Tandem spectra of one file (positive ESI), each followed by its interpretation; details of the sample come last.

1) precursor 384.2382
# abundant [> 33 %]
79.0545 [C6H7+],91.0543 [C7H7+],93.0700 [C7H9+],105.0700 [C8H9+],117.0700 [C9H9+],119.0857 [C9H11+],121.1013,131.0857 [C10H11+],133.1013,157.1014 [C12H13+],159.1170 [C12H15+],161.0962 [C11H13O+],183.1169 [C14H15+],201.1275 [C14H17O+ (loss of C6H17NO5)]
Ion C20H34NO6+, likely [M+NH4]+ of C20H30O6; structure open. Estimated probability 0.98. tR 8.6 min.

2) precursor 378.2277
# abundant [> 33 %]
95.0493 [C6H7O+],165.0912 [C10H13O2+]
# less abundant [8–33 %]
93.0700 [C7H9+],95.0856 [C7H11+],121.1013,137.0962 [C9H13O+],139.1119 [C9H15O+],343.1568,361.2061,378.2295 [C21H32NO5+ (precursor)]
# low abundance [≤ 8 %]
107.0856 [C8H11+],123.0804 [C8H11O+],156.1383 [C9H18NO+],343.1942
Ion C21H32NO5+, likely [M+NH4]+ of C21H28O5; structure open. Estimated probability 0.96. tR 8.6 min.

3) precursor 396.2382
# abundant [> 33 %]
81.0701 [C6H9+],95.0857 [C7H11+],121.1012,139.1118 [C9H15O+],165.0912 [C10H13O2+],171.1381 [C10H19O2+],361.2010 [C21H29O5+ (loss of H2O + NH3)]
# less abundant [8–33 %]
83.0494 [C5H7O+],93.0700 [C7H9+],95.0492 [C6H7O+],119.0857 [C9H11+],329.1751 [C20H25O4+ (loss of CH9NO2)],347.1854 [C20H27O5+ (loss of CH7NO)],379.2162
Ion C21H34NO6+, likely [M+NH4]+ of C21H30O6; structure open. Estimated probability 0.95. tR 8.7 min.

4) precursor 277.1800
# abundant [> 33 %]
137.0598 [C8H9O2+ (loss of C9H16O)],277.1798 [C17H25O3+ (precursor)]
# less abundant [8–33 %]
81.0701 [C6H9+ (loss of C11H16O3)],111.0442 [C6H7O2+ (loss of C11H18O)],157.1012 [C12H13+ (loss of C5H12O3)],159.1170 [C12H15+ (loss of C5H10O3)],161.0962 [C11H13O+ (loss of C6H12O2)],171.1381 [C10H19O2+ (loss of C7H6O)],203.1064 [C13H15O2+ (loss of C4H10O)],205.0499,217.0862,217.1224 [C14H17O2+ (loss of C3H8O)],231.1746 [C16H23O+ (loss of CH2O2)],259.1695 [C17H23O2+ (loss of H2O)]
Ion formula C17H25O3+; adduct and structure open. Estimated probability 1.00. tR 8.7 min.

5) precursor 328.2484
# abundant [> 33 %]
158.1176 [C8H16NO2+ (loss of C10H18O2)],176.1281 [C8H18NO3+ (loss of C10H16O)]
# less abundant [8–33 %]
140.1070 [C8H14NO+ (loss of C10H20O3)],310.2378 [C18H32NO3+ (loss of H2O)],328.2484 [C18H34NO4+ (precursor)]
# low abundance [≤ 8 %]
81.0700,95.0856,98.0601,98.0965,99.0805,123.0805 [C8H11O+],135.1168 [C10H15+ (loss of C8H19NO4)],141.0910
C18H33NO4, [M+H]+, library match (level 2). SMILES CC(C)CC1NC(=O)CCCCCCCC(C)OC(=O)CC1O. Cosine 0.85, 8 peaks. tR 8.8 min.

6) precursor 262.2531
# abundant [> 33 %]
262.2532 [C18H32N+ (precursor)]
# less abundant [8–33 %]
81.0701 [C6H9+ (loss of C12H23N)],93.0700 [C7H9+ (loss of C11H23N)],95.0856 [C7H11+ (loss of C11H21N)],105.0700 [C8H9+ (loss of C10H23N)],107.0856 [C8H11+ (loss of C10H21N)],119.0857 [C9H11+ (loss of C9H21N)],121.1013,124.1122 [C8H14N+ (loss of C10H18)],245.2266 [C18H29+ (loss of NH3)]
# low abundance [≤ 8 %]
109.1013 [C8H13+ (loss of C10H19N)],135.1169 [C10H15+ (loss of C8H17N)],138.1278 [C9H16N+ (loss of C9H16)],149.1326 [C11H17+ (loss of C7H15N)]
Ion formula C18H32N+; adduct and structure open. Estimated probability 1.00. tR 8.8 min.

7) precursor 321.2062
# abundant [> 33 %]
93.0702 [C7H9+],95.0857 [C7H11+],107.0856 [C8H11+],109.1014 [C8H13+],121.1013,135.0806 [C9H11O+ (loss of C10H18O3)],145.1013,153.0549 [C8H9O3+ (loss of C11H20O)],159.1170 [C12H15+ (loss of C7H14O4)],193.0861 [C11H13O3+ (loss of C8H16O)],246.1209,285.1853 [C19H25O2+ (loss of 2 H2O)],303.1960 [C19H27O3+ (loss of H2O)],321.2061 [C19H29O4+ (precursor)]
Ion C19H29O4+, likely [M+H]+ of C19H28O4; structure open. Estimated probability 0.84. tR 8.8 min.

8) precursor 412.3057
# abundant [> 33 %]
107.0856 [C8H11+],135.1169 [C10H15+],163.1118 [C11H15O+],181.1225 [C11H17O2+],199.1328 [C11H19O3+]
# less abundant [8–33 %]
93.0700 [C7H9+],95.0856 [C7H11+],109.1014 [C8H13+],119.0856 [C9H11+],121.1011,123.0805 [C8H11O+],133.1009,345.1693,377.1948
Ion formula C23H42NO5+; adduct and structure open. Estimated probability 0.98. tR 8.8 min.

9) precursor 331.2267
# abundant [> 33 %]
91.0543 [C7H7+],93.0700 [C7H9+],95.0856 [C7H11+],105.0700 [C8H9+],107.0856 [C8H11+],109.1013 [C8H13+],111.1169 [C8H15+],131.0856 [C10H11+],143.0856 [C11H11+ (loss of C10H20O3)],145.1013,159.0805 [C11H11O+ (loss of C10H20O2)],169.1013 [C13H13+ (loss of C8H18O3)],185.0963 [C13H13O+ (loss of C8H18O2)],313.1800
Ion formula C21H31O3+; adduct and structure open. Estimated probability 1.00. tR 8.8 min.

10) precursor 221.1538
# abundant [> 33 %]
121.1013,147.1169 [C11H15+ (loss of C3H6O2)],163.1119 [C11H15O+ (loss of C3H6O)],165.0912 [C10H13O2+ (loss of C4H8)],189.1275 [C13H17O+ (loss of CH4O)],221.1538 [C14H21O2+ (precursor)]
# less abundant [8–33 %]
123.0805 [C8H11O+ (loss of C6H10O)]
# low abundance [≤ 8 %]
105.0700 [C8H9+ (loss of C6H12O2)],119.0856 [C9H11+ (loss of C5H10O2)],131.0857,145.1013,161.1327,171.1170 [C13H15+ (loss of CH6O2)],174.1041
Ion formula C14H21O2+; adduct and structure open. Estimated probability 1.00. tR 8.8 min.

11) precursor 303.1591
# abundant [> 33 %]
93.0700 [C7H9+],105.0699 [C8H9+ (loss of C10H14O4)],143.0856 [C11H11+ (loss of C7H12O4)],145.1013,197.1327 [C15H17+ (loss of C3H6O4)],243.1379 [C16H19O2+ (loss of C2H4O2)],257.1538 [C17H21O2+ (loss of CH2O2)],285.1487 [C18H21O3+ (loss of H2O)],303.1591 [C18H23O4+ (precursor)]
# less abundant [8–33 %]
119.0857 [C9H11+ (loss of C9H12O4)],131.0856 [C10H11+ (loss of C8H12O4)],133.1013,157.1013 [C12H13+ (loss of C6H10O4)],239.1432 [C17H19O+ (loss of CH2O2 + H2O)]
Ion formula C18H23O4+; adduct and structure open. Estimated probability 1.00. tR 8.9 min.

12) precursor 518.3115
# abundant [> 33 %]
97.0650 [C6H9O+],500.3016 [C29H42NO6+ (loss of H2O)],518.3118 [C29H44NO7+ (precursor)]
# less abundant [8–33 %]
80.0498 [C5H6N+],82.0653 [C5H8N+],140.0707 [C7H10NO2+],149.0960 [C10H13O+],194.1179 [C11H16NO2+],422.2696 [C27H36NO3+ (loss of C2H8O4)],440.2807 [C27H38NO4+ (loss of C2H6O3)]
# low abundance [≤ 8 %]
107.0856 [C8H11+],119.0858 [C9H11+],145.1014,254.1387 [C13H20NO4+]
Ion formula C29H44NO7+; adduct and structure open. Estimated probability 0.97. tR 8.9 min.

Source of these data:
Source given for the study: Ocean Environmental Samples
Mass spectrometer: Q Exactive
Study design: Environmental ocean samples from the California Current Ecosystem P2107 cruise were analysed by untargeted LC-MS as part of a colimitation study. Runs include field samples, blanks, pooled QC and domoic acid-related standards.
Sample metadata: method: Q Exactive
Title: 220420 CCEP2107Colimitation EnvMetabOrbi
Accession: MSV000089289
